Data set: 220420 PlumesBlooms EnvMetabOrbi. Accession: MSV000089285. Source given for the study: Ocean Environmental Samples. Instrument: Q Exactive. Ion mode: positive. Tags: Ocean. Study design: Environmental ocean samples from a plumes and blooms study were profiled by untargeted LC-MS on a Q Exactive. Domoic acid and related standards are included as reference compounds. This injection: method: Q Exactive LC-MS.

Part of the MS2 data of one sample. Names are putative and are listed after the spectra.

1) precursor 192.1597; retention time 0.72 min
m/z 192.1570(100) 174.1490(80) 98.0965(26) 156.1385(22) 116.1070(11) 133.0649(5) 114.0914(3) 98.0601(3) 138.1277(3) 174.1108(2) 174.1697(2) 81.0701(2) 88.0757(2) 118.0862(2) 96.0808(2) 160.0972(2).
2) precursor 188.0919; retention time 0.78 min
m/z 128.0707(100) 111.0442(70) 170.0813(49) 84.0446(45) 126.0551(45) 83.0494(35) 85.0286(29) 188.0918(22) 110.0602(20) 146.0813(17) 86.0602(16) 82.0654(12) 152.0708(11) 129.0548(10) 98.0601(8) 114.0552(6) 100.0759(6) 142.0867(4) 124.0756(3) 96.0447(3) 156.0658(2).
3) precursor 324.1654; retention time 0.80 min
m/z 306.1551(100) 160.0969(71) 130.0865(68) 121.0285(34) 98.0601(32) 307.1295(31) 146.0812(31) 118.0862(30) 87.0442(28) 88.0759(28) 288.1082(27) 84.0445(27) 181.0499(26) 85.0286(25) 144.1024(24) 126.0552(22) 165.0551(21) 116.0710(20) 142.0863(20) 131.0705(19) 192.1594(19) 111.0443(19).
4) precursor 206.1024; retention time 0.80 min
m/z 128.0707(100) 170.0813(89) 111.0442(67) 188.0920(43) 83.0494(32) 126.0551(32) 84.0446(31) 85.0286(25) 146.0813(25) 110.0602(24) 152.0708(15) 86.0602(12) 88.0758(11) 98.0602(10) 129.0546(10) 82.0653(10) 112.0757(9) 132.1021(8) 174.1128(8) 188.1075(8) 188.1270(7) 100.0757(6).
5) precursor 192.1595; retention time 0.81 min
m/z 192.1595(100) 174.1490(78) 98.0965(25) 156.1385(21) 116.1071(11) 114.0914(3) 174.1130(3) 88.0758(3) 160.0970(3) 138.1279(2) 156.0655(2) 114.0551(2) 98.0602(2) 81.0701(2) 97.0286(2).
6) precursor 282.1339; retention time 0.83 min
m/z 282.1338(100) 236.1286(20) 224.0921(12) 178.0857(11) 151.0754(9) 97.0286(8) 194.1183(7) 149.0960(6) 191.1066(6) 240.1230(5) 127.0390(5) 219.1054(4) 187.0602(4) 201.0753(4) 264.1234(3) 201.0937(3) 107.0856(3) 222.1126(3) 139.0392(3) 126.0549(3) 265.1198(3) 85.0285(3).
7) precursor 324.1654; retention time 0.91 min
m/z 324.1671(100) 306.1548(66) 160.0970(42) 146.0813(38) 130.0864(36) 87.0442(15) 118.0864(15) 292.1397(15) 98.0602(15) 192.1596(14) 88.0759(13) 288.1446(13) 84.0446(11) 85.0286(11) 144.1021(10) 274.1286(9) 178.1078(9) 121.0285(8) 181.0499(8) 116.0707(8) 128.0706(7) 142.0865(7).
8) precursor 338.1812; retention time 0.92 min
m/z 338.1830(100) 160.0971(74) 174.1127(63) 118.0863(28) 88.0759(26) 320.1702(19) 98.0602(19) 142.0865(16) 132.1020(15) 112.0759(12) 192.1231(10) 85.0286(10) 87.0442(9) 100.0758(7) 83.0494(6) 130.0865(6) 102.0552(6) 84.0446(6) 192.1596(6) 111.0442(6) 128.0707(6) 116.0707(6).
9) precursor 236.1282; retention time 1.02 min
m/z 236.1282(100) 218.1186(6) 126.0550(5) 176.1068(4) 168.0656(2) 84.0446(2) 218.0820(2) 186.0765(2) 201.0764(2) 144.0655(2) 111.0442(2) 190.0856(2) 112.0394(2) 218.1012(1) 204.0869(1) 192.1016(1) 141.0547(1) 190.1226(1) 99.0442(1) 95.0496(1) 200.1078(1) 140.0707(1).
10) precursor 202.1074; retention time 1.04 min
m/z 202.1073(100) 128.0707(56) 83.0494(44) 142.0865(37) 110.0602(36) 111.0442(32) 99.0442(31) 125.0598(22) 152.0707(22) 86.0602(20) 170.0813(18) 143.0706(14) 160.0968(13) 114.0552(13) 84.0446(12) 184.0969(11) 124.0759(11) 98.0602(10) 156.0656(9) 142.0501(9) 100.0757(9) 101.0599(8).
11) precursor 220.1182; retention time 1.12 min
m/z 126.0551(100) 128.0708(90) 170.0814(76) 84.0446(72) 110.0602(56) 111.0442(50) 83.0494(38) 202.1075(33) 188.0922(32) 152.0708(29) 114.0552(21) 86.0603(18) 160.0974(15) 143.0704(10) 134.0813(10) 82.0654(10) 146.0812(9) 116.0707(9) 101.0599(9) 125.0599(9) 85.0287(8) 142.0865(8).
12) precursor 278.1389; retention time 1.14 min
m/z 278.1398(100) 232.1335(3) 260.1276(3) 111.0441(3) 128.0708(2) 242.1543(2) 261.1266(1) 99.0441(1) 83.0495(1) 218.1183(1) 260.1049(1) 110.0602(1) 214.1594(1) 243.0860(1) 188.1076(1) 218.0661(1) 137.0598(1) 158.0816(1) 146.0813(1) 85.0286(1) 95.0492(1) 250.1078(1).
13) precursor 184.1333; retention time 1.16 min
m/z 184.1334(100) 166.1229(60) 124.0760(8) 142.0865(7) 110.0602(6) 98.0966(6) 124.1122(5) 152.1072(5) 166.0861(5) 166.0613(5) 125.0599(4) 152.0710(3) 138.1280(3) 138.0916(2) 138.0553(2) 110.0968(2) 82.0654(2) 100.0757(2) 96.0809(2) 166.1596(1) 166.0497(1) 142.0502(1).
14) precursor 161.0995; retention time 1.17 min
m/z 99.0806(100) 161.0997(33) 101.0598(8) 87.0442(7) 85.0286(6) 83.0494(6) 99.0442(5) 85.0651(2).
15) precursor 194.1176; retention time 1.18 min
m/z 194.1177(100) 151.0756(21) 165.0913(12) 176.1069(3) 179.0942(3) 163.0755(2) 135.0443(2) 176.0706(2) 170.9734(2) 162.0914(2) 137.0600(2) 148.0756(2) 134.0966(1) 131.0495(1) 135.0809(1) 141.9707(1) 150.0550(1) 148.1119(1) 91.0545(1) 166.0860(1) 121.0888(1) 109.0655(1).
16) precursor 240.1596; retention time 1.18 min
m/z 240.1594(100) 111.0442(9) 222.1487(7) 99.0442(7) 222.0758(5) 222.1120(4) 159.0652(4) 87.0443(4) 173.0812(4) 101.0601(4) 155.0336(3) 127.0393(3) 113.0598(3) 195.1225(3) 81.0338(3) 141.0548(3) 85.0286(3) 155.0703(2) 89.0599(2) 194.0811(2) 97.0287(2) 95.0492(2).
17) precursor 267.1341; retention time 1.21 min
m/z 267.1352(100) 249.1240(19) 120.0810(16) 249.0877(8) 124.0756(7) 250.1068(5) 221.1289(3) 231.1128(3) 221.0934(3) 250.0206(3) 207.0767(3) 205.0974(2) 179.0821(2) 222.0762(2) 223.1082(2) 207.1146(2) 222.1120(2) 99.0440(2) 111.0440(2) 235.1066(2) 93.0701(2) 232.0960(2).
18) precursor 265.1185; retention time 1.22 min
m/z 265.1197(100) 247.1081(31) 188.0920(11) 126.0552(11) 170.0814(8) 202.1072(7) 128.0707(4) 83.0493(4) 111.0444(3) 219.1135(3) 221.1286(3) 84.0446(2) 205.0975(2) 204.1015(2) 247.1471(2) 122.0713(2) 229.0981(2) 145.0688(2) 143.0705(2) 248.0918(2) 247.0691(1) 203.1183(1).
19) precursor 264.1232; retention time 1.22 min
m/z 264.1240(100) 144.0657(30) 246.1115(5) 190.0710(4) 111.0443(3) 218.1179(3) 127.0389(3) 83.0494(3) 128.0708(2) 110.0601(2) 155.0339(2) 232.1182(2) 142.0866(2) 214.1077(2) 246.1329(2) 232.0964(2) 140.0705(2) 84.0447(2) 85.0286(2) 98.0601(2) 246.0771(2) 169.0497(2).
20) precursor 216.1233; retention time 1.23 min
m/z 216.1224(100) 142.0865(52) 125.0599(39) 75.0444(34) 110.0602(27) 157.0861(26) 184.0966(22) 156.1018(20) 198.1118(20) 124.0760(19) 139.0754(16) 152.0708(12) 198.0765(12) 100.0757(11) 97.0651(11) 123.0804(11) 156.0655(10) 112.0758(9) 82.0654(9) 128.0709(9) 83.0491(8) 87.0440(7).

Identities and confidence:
1 (192.1597): Triisopropanolamine, C9H21NO3, [M+H]+, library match (level 2). SMILES CC(O)CN(CC(C)O)CC(C)O.
Peak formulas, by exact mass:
- 174.1490 C9H20NO2+ (H2O lost)
- 156.1385 C9H18NO+ (2 H2O lost)
- 138.1277 C9H16N+ (3 H2O lost)
- 116.1070 C6H14NO+ (C3H8O2 lost)
- 114.0914 C6H12NO+ (C3H10O2 lost)
- 98.0965 C6H12N+ (C3H10O3 lost)
- 96.0808 C6H10N+ (C3H12O3 lost)
- 81.0701 C6H9+
2 (188.0919): Ion formula C8H14NO4+; adduct and structure open. Class: Organooxygen compounds.
Peak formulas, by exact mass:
- 188.0918 C8H14NO4+ (precursor)
- 170.0813 C8H12NO3+ (H2O lost)
- 152.0708 C8H10NO2+ (2 H2O lost)
- 146.0813 C6H12NO3+ (C2H2O lost)
- 129.0548 C6H9O3+ (C2H5NO lost)
- 128.0707 C6H10NO2+ (C2H4O2 lost)
- 126.0551 C6H8NO2+ (C2H6O2 lost)
- 114.0552 C5H8NO2+ (C3H6O2 lost)
- 111.0442 C6H7O2+ (C2H7NO2 lost)
- 110.0602 C6H8NO+ (C2H6O3 lost)
- 100.0759 C5H10NO+ (C3H4O3 lost)
- 98.0601 C5H8NO+ (C3H6O3 lost)
- 86.0602 C4H8NO+
- 85.0286 C4H5O2+
- 84.0446 C4H6NO+
- 83.0494 C5H7O+
- 82.0654 C5H8N+
3 (324.1654): Ion formula C13H26NO8+; adduct and structure open. Estimated probability 1.00.
Peak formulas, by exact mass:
- 306.1551 C13H24NO7+ (H2O lost)
- 192.1594 C9H22NO3+
- 165.0551 C9H9O3+
- 160.0969 C7H14NO3+
- 146.0812 C6H12NO3+
- 144.1024 C7H14NO2+
- 142.0863 C7H12NO2+
- 131.0705 C6H11O3+
- 130.0865 C6H12NO2+
- 126.0552 C6H8NO2+
- 121.0285 C7H5O2+
- 118.0862 C5H12NO2+
- 116.0710 C5H10NO2+
- 111.0443 C6H7O2+
- 98.0601 C5H8NO+
- 88.0759 C4H10NO+
- 87.0442 C4H7O2+
- 85.0286 C4H5O2+
- 84.0445 C4H6NO+
4 (206.1024): Likely formula C8H15NO5 ([M+H]+, ion C8H16NO5+). Estimated probability 0.95.
Peak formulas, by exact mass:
- 188.0920 C8H14NO4+ (H2O lost)
- 170.0813 C8H12NO3+ (2 H2O lost)
- 152.0708 C8H10NO2+ (3 H2O lost)
- 146.0813 C6H12NO3+ (C2H4O2 lost)
- 132.1021 C6H14NO2+ (C2H2O3 lost)
- 129.0546 C6H9O3+ (C2H7NO2 lost)
- 128.0707 C6H10NO2+ (C2H6O3 lost)
- 126.0551 C6H8NO2+ (C2H8O3 lost)
- 112.0757 C6H10NO+ (C2H6O4 lost)
- 111.0442 C6H7O2+ (C2H9NO3 lost)
- 110.0602 C6H8NO+ (C2H8O4 lost)
- 100.0757 C5H10NO+
- 98.0602 C5H8NO+
- 88.0758 C4H10NO+
- 86.0602 C4H8NO+
- 85.0286 C4H5O2+
- 84.0446 C4H6NO+
- 83.0494 C5H7O+
- 82.0653 C5H8N+
5 (192.1595): Ion formula C9H22NO3+; adduct and structure open. Estimated probability 1.00.
Peak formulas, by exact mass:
- 192.1595 C9H22NO3+ (precursor)
- 174.1490 C9H20NO2+ (H2O lost)
- 156.1385 C9H18NO+ (2 H2O lost)
- 116.1071 C6H14NO+ (C3H8O2 lost)
- 98.0965 C6H12N+ (C3H10O3 lost)
6 (282.1339): Likely formula C14H19NO5 ([M+H]+, ion C14H20NO5+).
Peak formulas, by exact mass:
- 282.1338 C14H20NO5+ (precursor)
- 264.1234 C14H18NO4+ (H2O lost)
- 240.1230 C12H18NO4+ (C2H2O lost)
- 236.1286 C13H18NO3+ (CH2O2 lost)
- 224.0921 C11H14NO4+ (C3H6O lost)
- 222.1126 C12H16NO3+ (C2H4O2 lost)
- 201.0753 C9H13O5+ (C5H7N lost)
- 194.1183 C11H16NO2+ (C3H4O3 lost)
- 191.1066 C12H15O2+ (C2H5NO3 lost)
- 187.0602 C8H11O5+ (C6H9N lost)
- 178.0857 C10H12NO2+
- 151.0754 C9H11O2+
- 149.0960 C10H13O+
- 139.0392 C7H7O3+
- 127.0390 C6H7O3+
- 126.0549 C6H8NO2+
- 107.0856 C8H11+
- 97.0286 C5H5O2+
- 85.0285 C4H5O2+
7 (324.1654): Ion formula C13H26NO8+; adduct and structure open. Estimated probability 0.91.
Peak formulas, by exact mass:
- 324.1671 C13H26NO8+ (precursor)
- 306.1548 C13H24NO7+ (H2O lost)
- 292.1397 C12H22NO7+ (CH4O lost)
- 288.1446 C13H22NO6+ (2 H2O lost)
- 274.1286 C12H20NO6+ (CH6O2 lost)
- 192.1596 C9H22NO3+
- 178.1078 C7H16NO4+
- 160.0970 C7H14NO3+
- 146.0813 C6H12NO3+
- 144.1021 C7H14NO2+
- 142.0865 C7H12NO2+
- 130.0864 C6H12NO2+
- 128.0706 C6H10NO2+
- 121.0285 C7H5O2+
- 118.0864 C5H12NO2+
- 116.0707 C5H10NO2+
- 98.0602 C5H8NO+
- 88.0759 C4H10NO+
- 87.0442 C4H7O2+
- 85.0286 C4H5O2+
- 84.0446 C4H6NO+
8 (338.1812): Ion formula C14H28NO8+; adduct and structure open.
Peak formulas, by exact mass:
- 338.1830 C14H28NO8+ (precursor)
- 320.1702 C14H26NO7+ (H2O lost)
- 192.1596 C9H22NO3+
- 192.1231 C8H18NO4+
- 174.1127 C8H16NO3+
- 160.0971 C7H14NO3+
- 142.0865 C7H12NO2+
- 132.1020 C6H14NO2+
- 130.0865 C6H12NO2+
- 128.0707 C6H10NO2+
- 118.0863 C5H12NO2+
- 116.0707 C5H10NO2+
- 112.0759 C6H10NO+
- 111.0442 C6H7O2+
- 102.0552 C4H8NO2+
- 100.0758 C5H10NO+
- 98.0602 C5H8NO+
- 88.0759 C4H10NO+
- 87.0442 C4H7O2+
- 85.0286 C4H5O2+
- 84.0446 C4H6NO+
- 83.0494 C5H7O+
9 (236.1282): Ion formula C13H18NO3+; adduct and structure open.
Peak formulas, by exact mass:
- 236.1282 C13H18NO3+ (precursor)
- 218.1186 C13H16NO2+ (H2O lost)
- 200.1078 C13H14NO+ (2 H2O lost)
- 192.1016 C11H14NO2+ (C2H4O lost)
- 190.1226 C12H16NO+ (CH2O2 lost)
- 190.0856 C11H12NO2+ (C2H6O lost)
- 176.1068 C11H14NO+ (C2H4O2 lost)
- 168.0656 C8H10NO3+ (C5H8 lost)
- 144.0655 C6H10NO3+ (C7H8 lost)
- 141.0547 C7H9O3+ (C6H9N lost)
- 140.0707 C7H10NO2+ (C6H8O lost)
- 126.0550 C6H8NO2+
- 112.0394 C5H6NO2+
- 111.0442 C6H7O2+
- 99.0442 C5H7O2+
- 95.0496 C6H7O+
- 84.0446 C4H6NO+
10 (202.1074): Ion formula C9H16NO4+; adduct and structure open. Estimated probability 1.00.
Peak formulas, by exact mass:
- 202.1073 C9H16NO4+ (precursor)
- 184.0969 C9H14NO3+ (H2O lost)
- 170.0813 C8H12NO3+ (CH4O lost)
- 160.0968 C7H14NO3+ (C2H2O lost)
- 156.0656 C7H10NO3+ (C2H6O lost)
- 152.0707 C8H10NO2+ (CH6O2 lost)
- 143.0706 C7H11O3+ (C2H5NO lost)
- 142.0865 C7H12NO2+ (C2H4O2 lost)
- 142.0501 C6H8NO3+ (C3H8O lost)
- 128.0707 C6H10NO2+ (C3H6O2 lost)
- 125.0598 C7H9O2+ (C2H7NO2 lost)
- 124.0759 C7H10NO+ (C2H6O3 lost)
- 114.0552 C5H8NO2+ (C4H8O2 lost)
- 111.0442 C6H7O2+ (C3H9NO2 lost)
- 110.0602 C6H8NO+ (C3H8O3 lost)
- 101.0599 C5H9O2+
- 100.0757 C5H10NO+
- 99.0442 C5H7O2+
- 98.0602 C5H8NO+
- 86.0602 C4H8NO+
- 84.0446 C4H6NO+
- 83.0494 C5H7O+
11 (220.1182): Likely formula C9H17NO5 ([M+H]+, ion C9H18NO5+). Class: Organooxygen compounds. Estimated probability 0.98.
Peak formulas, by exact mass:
- 202.1075 C9H16NO4+ (H2O lost)
- 188.0922 C8H14NO4+ (CH4O lost)
- 170.0814 C8H12NO3+ (CH6O2 lost)
- 160.0974 C7H14NO3+ (C2H4O2 lost)
- 152.0708 C8H10NO2+ (CH8O3 lost)
- 146.0812 C6H12NO3+ (C3H6O2 lost)
- 143.0704 C7H11O3+ (C2H7NO2 lost)
- 142.0865 C7H12NO2+ (C2H6O3 lost)
- 134.0813 C5H12NO3+ (C4H6O2 lost)
- 128.0708 C6H10NO2+ (C3H8O3 lost)
- 126.0551 C6H8NO2+ (C3H10O3 lost)
- 125.0599 C7H9O2+ (C2H9NO3 lost)
- 116.0707 C5H10NO2+
- 114.0552 C5H8NO2+
- 111.0442 C6H7O2+
- 110.0602 C6H8NO+
- 101.0599 C5H9O2+
- 86.0603 C4H8NO+
- 85.0287 C4H5O2+
- 84.0446 C4H6NO+
- 83.0494 C5H7O+
- 82.0654 C5H8N+
12 (278.1389): Ion formula C15H20NO4+; adduct and structure open. Estimated probability 0.98.
Peak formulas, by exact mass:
- 278.1398 C15H20NO4+ (precursor)
- 260.1276 C15H18NO3+ (H2O lost)
- 260.1049 C15H16O4+•
- 250.1078 C13H16NO4+ (C2H4 lost)
- 232.1335 C14H18NO2+ (CH2O2 lost)
- 218.1183 C13H16NO2+ (C2H4O2 lost)
- 188.1076 C12H14NO+ (C3H6O3 lost)
- 158.0816 C7H12NO3+
- 146.0813 C6H12NO3+
- 137.0598 C8H9O2+
- 128.0708 C6H10NO2+
- 111.0441 C6H7O2+
- 110.0602 C6H8NO+
- 99.0441 C5H7O2+
- 95.0492 C6H7O+
- 85.0286 C4H5O2+
- 83.0495 C5H7O+
13 (184.1333): Ion formula C10H18NO2+; adduct and structure open. Estimated probability 1.00.
Peak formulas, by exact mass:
- 184.1334 C10H18NO2+ (precursor)
- 166.1229 C10H16NO+ (H2O lost)
- 152.1072 C9H14NO+ (CH4O lost)
- 142.0865 C7H12NO2+ (C3H6 lost)
- 138.1280 C9H16N+ (CH2O2 lost)
- 138.0916 C8H12NO+ (C2H6O lost)
- 125.0599 C7H9O2+ (C3H9N lost)
- 124.1122 C8H14N+ (C2H4O2 lost)
- 124.0760 C7H10NO+ (C3H8O lost)
- 110.0602 C6H8NO+ (C4H10O lost)
- 98.0966 C6H12N+ (C4H6O2 lost)
14 (161.0995): Ion formula C8H17OS+; adduct and structure open. Estimated probability 1.00.
Peak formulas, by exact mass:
- 161.0997 C8H17OS+ (precursor)
- 99.0806 C6H11O+ (C2H6S lost)
- 83.0494 C5H7O+ (C3H10S lost)
Candidates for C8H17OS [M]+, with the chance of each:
- CCCC(=O)CC[S+](C)C (in silico) 0.06
- CC(=O)CCCC[S+](C)C (in silico) 0.04
- CC(C)C(=O)CC[S+](C)C (in silico) 0.03
- something else 0.87
15 (194.1176): Ion formula C11H16NO2+; adduct and structure open.
Peak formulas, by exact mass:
- 194.1177 C11H16NO2+ (precursor)
- 179.0942 C10H13NO2+•
- 176.1069 C11H14NO+ (H2O lost)
- 165.0913 C10H13O2+ (CH3N lost)
- 163.0755 C10H11O2+ (CH5N lost)
- 162.0914 C10H12NO+ (CH4O lost)
- 151.0756 C9H11O2+ (C2H5N lost)
- 150.0550 C8H8NO2+ (C3H8 lost)
- 148.1119 C10H14N+ (CH2O2 lost)
- 148.0756 C9H10NO+ (C2H6O lost)
- 137.0600 C8H9O2+ (C3H7N lost)
- 135.0809 C9H11O+ (C2H5NO lost)
- 135.0443 C8H7O2+ (C3H9N lost)
- 134.0966 C9H12N+ (C2H4O2 lost)
- 131.0495 C9H7O+ (C2H9NO lost)
- 91.0545 C7H7+
16 (240.1596): Likely formula C13H21NO3 ([M+H]+, ion C13H22NO3+).
Peak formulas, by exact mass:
- 240.1594 C13H22NO3+ (precursor)
- 222.1487 C13H20NO2+ (H2O lost)
- 155.0703 C8H11O3+ (C5H11N lost)
- 141.0548 C7H9O3+ (C6H13N lost)
- 127.0393 C6H7O3+
- 113.0598 C6H9O2+
- 111.0442 C6H7O2+
- 101.0601 C5H9O2+
- 99.0442 C5H7O2+
- 97.0287 C5H5O2+
- 95.0492 C6H7O+
- 87.0443 C4H7O2+
- 85.0286 C4H5O2+
- 81.0338 C5H5O+
17 (267.1341): Ion formula C13H19N2O4+; adduct and structure open.
Peak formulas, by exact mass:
- 267.1352 C13H19N2O4+ (precursor)
- 250.1068 C13H16NO4+ (NH3 lost)
- 249.1240 C13H17N2O3+ (H2O lost)
- 231.1128 C13H15N2O2+ (2 H2O lost)
- 223.1082 C11H15N2O3+ (C2H4O lost)
- 222.1120 C12H16NO3+ (CH3NO lost)
- 222.0762 C11H12NO4+ (C2H7N lost)
- 221.1289 C12H17N2O2+ (CH2O2 lost)
- 207.0767 C10H11N2O3+ (C3H8O lost)
- 205.0974 C11H13N2O2+ (C2H6O2 lost)
- 179.0821 C9H11N2O2+ (C4H8O2 lost)
- 124.0756 C7H10NO+
- 120.0810 C8H10N+
- 111.0440 C6H7O2+
- 99.0440 C5H7O2+
- 93.0701 C7H9+
18 (265.1185): Ion formula C13H17N2O4+; adduct and structure open. Estimated probability 0.99.
Peak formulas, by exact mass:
- 265.1197 C13H17N2O4+ (precursor)
- 248.0918 C13H14NO4+ (NH3 lost)
- 247.1081 C13H15N2O3+ (H2O lost)
- 229.0981 C13H13N2O2+ (2 H2O lost)
- 221.1286 C12H17N2O2+ (CO2 lost)
- 219.1135 C12H15N2O2+ (CH2O2 lost)
- 205.0975 C11H13N2O2+ (C2H4O2 lost)
- 204.1015 C12H14NO2+ (CH3NO2 lost)
- 203.1183 C12H15N2O+ (CH2O3 lost)
- 188.0920 C8H14NO4+ (C5H3N lost)
- 170.0814 C8H12NO3+ (C5H5NO lost)
- 143.0705 C7H11O3+
- 128.0707 C6H10NO2+
- 126.0552 C6H8NO2+
- 111.0444 C6H7O2+
- 84.0446 C4H6NO+
- 83.0493 C5H7O+
19 (264.1232): Ion formula C14H18NO4+; adduct and structure open.
Peak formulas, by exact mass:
- 264.1240 C14H18NO4+ (precursor)
- 232.0964 C13H14NO3+ (CH4O lost)
- 218.1179 C13H16NO2+ (CH2O2 lost)
- 214.1077 C10H16NO4+ (C4H2 lost)
- 169.0497 C8H9O4+ (C6H9N lost)
- 155.0339 C7H7O4+
- 144.0657 C6H10NO3+
- 142.0866 C7H12NO2+
- 140.0705 C7H10NO2+
- 128.0708 C6H10NO2+
- 127.0389 C6H7O3+
- 111.0443 C6H7O2+
- 110.0601 C6H8NO+
- 98.0601 C5H8NO+
- 85.0286 C4H5O2+
- 84.0447 C4H6NO+
- 83.0494 C5H7O+
20 (216.1233): Ion formula C10H18NO4+; adduct and structure open. Estimated probability 1.00.
Peak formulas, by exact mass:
- 216.1224 C10H18NO4+ (precursor)
- 198.1118 C10H16NO3+ (H2O lost)
- 184.0966 C9H14NO3+ (CH4O lost)
- 157.0861 C8H13O3+ (C2H5NO lost)
- 156.1018 C8H14NO2+ (C2H4O2 lost)
- 156.0655 C7H10NO3+ (C3H8O lost)
- 152.0708 C8H10NO2+ (C2H8O2 lost)
- 142.0865 C7H12NO2+ (C3H6O2 lost)
- 139.0754 C8H11O2+ (C2H7NO2 lost)
- 128.0709 C6H10NO2+ (C4H8O2 lost)
- 125.0599 C7H9O2+ (C3H9NO2 lost)
- 124.0760 C7H10NO+ (C3H8O3 lost)
- 123.0804 C8H11O+ (C2H7NO3 lost)
- 112.0758 C6H10NO+
- 110.0602 C6H8NO+
- 100.0757 C5H10NO+
- 97.0651 C6H9O+
- 87.0440 C4H7O2+
- 83.0491 C5H7O+
- 82.0654 C5H8N+
- 75.0444 C3H7O2+
